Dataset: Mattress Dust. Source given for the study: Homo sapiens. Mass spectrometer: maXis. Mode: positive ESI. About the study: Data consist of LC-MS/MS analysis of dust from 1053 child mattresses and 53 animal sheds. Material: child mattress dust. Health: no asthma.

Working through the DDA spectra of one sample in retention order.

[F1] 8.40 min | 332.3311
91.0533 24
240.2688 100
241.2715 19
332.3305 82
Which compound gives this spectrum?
[M]+ of C23H42N: Benzyl-dimethyl-tetradecylammonium, CCCCCCCCCCCCCC[N+](C)(C)Cc1ccccc1, or an isomer much like it. (p = 0.97).
Chance of each structure for C23H42N [M]+: 0.97 Benzyl-dimethyl-tetradecylammonium, CCCCCCCCCCCCCC[N+](C)(C)Cc1ccccc1; 0.03 something else
Assigned peaks: 332.3305 = C23H42N+ precursor; 240.2688 = C16H34N+ (loss of C7H8); 91.0533 = C7H7+

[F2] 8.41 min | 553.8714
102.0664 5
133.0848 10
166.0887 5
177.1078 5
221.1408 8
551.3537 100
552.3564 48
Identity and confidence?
No confident match or formula.

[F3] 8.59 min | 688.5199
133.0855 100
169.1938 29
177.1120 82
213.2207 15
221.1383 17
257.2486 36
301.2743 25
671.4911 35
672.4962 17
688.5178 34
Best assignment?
Level 3: related to the [M+NH4]+ ion of Polidocanol, CCCCCCCCCCCCOCCOCCOCCOCCOCCOCCOCCOCCOCCO, with +C4H8O2 (+88.0524 Da). So [M+NH4]+ of C34H70O12. The formula is firmer than the structure.
Assigned peaks: 688.5178 = C34H74NO12+ precursor; 671.4911 = C34H71O12+ (loss of NH3); 301.2743 = C18H37O3+; 257.2486 = C16H33O2+; 221.1383 = C10H21O5+; 213.2207 = C14H29O+; 169.1938 = C12H25+; 133.0855 = C6H13O3+

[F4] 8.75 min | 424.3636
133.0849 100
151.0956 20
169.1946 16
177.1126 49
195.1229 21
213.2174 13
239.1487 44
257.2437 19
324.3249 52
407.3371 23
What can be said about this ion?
Composition C22H50NO6+; not identified further. Likely class: Organooxygen compounds. (p = 1.00).
Assigned peaks: 407.3371 = C22H47O6+ (loss of NH3); 324.3249 = C21H42NO+; 239.1487 = C10H23O6+; 195.1229 = C8H19O5+; 169.1946 = C12H25+; 151.0956 = C6H15O4+

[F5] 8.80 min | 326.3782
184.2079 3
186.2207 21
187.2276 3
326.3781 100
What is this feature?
[M]+ of C22H48N: Didecyl-dimethylammonium, CCCCCCCCCC[N+](C)(C)CCCCCCCCCC, or an isomer much like it. (p = 0.96).
Chance of each structure for C22H48N [M]+: 0.96 Didecyl-dimethylammonium, CCCCCCCCCC[N+](C)(C)CCCCCCCCCC; 0.04 something else
Assigned peaks: 326.3781 = C22H48N+ precursor; 186.2207 = C12H28N+; 184.2079 = C12H26N+

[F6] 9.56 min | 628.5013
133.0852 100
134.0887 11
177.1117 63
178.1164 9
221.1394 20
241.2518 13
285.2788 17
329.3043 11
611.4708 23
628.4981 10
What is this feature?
Likely formula C32H66O10 ([M+NH4]+, ion C32H70NO10+). (p = 0.99).
Chance of each structure for C32H66O10 [M+NH4]+: 0.49 CCCCCCCCCCCCCCOCCOCCOCCOCCOCCOCCOCCOCCOCCO; 0.51 something else
Assigned peaks: 628.4981 = C32H70NO10+ precursor; 611.4708 = C32H67O10+ (loss of NH3); 329.3043 = C20H41O3+; 285.2788 = C18H37O2+; 241.2518 = C16H33O+; 221.1394 = C10H21O5+; 133.0852 = C6H13O3+

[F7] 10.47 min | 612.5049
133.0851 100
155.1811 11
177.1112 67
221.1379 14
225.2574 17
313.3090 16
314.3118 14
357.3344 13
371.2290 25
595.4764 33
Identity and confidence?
Likely formula C32H66O9 ([M+NH4]+, ion C32H70NO9+). (p = 0.98).
Chance of each structure for C32H66O9 [M+NH4]+: 0.48 CCCCCCCCCCCCCCCCOCCOCCOCCOCCOCCOCCOCCOCCO; 0.52 something else
Assigned peaks: 595.4764 = C32H67O9+ (loss of NH3); 371.2290 = C16H35O9+; 313.3090 = C20H41O2+; 225.2574 = C16H33+; 155.1811 = C11H23+

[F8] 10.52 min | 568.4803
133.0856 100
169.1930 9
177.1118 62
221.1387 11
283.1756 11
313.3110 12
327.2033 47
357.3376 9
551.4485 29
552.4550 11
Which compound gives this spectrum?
Likely formula C30H62O8 ([M+NH4]+, ion C30H66NO8+). (p = 0.98).
Chance of each structure for C30H62O8 [M+NH4]+: 0.48 CCCCCCCCCCCCCCCCOCCOCCOCCOCCOCCOCCOCCO; 0.52 something else
Assigned peaks: 551.4485 = C30H63O8+ (loss of NH3); 327.2033 = C14H31O8+; 283.1756 = C12H27O7+; 169.1930 = C12H25+

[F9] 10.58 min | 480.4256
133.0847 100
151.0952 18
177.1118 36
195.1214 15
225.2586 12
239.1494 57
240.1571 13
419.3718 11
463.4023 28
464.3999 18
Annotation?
Likely formula C26H54O6 ([M+NH4]+, ion C26H58NO6+). (p = 0.94).
Chance of each structure for C26H54O6 [M+NH4]+: 0.52 2-[2-[2-[2-(2-hexadecoxyethoxy)ethoxy]ethoxy]ethoxy]ethanol, CCCCCCCCCCCCCCCCOCCOCCOCCOCCOCCO; 0.48 something else
Assigned peaks: 463.4023 = C26H55O6+ (loss of NH3); 419.3718 = C24H51O5+ (loss of C2H7NO); 239.1494 = C10H23O6+; 225.2586 = C16H33+; 195.1214 = C8H19O5+; 151.0952 = C6H15O4+

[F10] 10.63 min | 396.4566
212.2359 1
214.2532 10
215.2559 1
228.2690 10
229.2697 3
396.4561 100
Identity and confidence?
Likely formula C27H58N ([M]+, ion C27H58N+). Likely class: Organonitrogen compounds. (p = 0.96).
Chance of each structure for C27H58N [M]+: 0.47 dodecyl-dimethyl-tridecylazanium, CCCCCCCCCCCCC[N+](C)(C)CCCCCCCCCCCC; 0.53 something else
Assigned peaks: 396.4561 = C27H58N+ precursor; 228.2690 = C15H34N+; 214.2532 = C14H32N+; 212.2359 = C14H30N+

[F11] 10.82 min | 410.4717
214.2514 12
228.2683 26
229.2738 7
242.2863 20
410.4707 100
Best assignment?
Composition C28H60N+; not identified further. (p = 0.99).
Chance of each structure for C28H60N [M]+: 0.07 dodecyl-dimethyl-tetradecylazanium, CCCCCCCCCCCCCC[N+](C)(C)CCCCCCCCCCCC; 0.06 dimethyl-di(tridecyl)azanium, CCCCCCCCCCCCC[N+](C)(C)CCCCCCCCCCCCC; 0.87 something else
Assigned peaks: 410.4707 = C28H60N+ precursor; 242.2863 = C16H36N+; 228.2683 = C15H34N+; 214.2514 = C14H32N+
